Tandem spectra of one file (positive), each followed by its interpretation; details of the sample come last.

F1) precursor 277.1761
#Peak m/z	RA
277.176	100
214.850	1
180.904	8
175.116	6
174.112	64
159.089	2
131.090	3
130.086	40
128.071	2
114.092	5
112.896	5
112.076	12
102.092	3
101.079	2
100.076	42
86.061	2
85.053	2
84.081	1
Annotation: Likely formula C12H24N2O5 ([M+H]+, ion C12H25N2O5+). Estimated probability 0.92. tR 0.4 min.
Candidates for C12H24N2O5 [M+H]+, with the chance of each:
- 15% [O-][N+]1(CCOCC[N+]2([O-])CCOCC2)CCOCC1 (in silico)
- 4% 4-[2-(2-morpholin-4-yloxyethoxy)ethoxy]morpholine, C(CON1CCOCC1)OCCON1CCOCC1
- 81% something else
Peaks:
- 277.176 = C12H25N2O5+ precursor
- 174.112 = C8H16NO3+
- 130.086 = C6H12NO2+
- 114.092 = C6H12NO+
- 112.076 = C6H10NO+
- 102.092 = C5H12NO+
- 100.076 = C5H10NO+

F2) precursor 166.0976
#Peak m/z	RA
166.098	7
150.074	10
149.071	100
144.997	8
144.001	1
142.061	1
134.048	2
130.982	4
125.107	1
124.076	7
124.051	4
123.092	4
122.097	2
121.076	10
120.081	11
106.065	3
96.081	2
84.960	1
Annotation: Likely formula C8H11N3O ([M+H]+, ion C8H12N3O+). Estimated probability 0.84. tR 0.5 min.
Candidates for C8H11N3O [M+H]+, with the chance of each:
- 25% (3-amino-4-methylphenyl)urea, Cc1ccc(NC(N)=O)cc1N
- 11% (5-amino-2-methylphenyl)urea, Cc1ccc(N)cc1NC(N)=O
- 3% (3-amino-2-methylphenyl)urea, Cc1c(N)cccc1NC(N)=O
- 61% something else
Peaks:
- 166.098 = C8H12N3O+ precursor
- 149.071 = C8H9N2O+ loss of NH3
- 124.076 = C7H10NO+ loss of CH2N2
- 121.076 = C7H9N2+ loss of CH3NO

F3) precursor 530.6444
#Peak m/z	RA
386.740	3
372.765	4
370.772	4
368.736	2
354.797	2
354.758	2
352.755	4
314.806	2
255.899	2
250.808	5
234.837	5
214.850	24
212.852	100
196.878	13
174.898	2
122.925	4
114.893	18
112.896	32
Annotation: No annotation. tR 0.4 min.

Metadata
Source: Homo sapiens
Acquired on: Q Exactive
Preparation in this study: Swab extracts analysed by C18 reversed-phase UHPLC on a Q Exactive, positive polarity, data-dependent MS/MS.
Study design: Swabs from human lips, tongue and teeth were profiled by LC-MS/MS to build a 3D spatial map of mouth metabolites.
Method: C18 RP-UHPLC, Q Exactive, positive mode
Material: mouth swab
Data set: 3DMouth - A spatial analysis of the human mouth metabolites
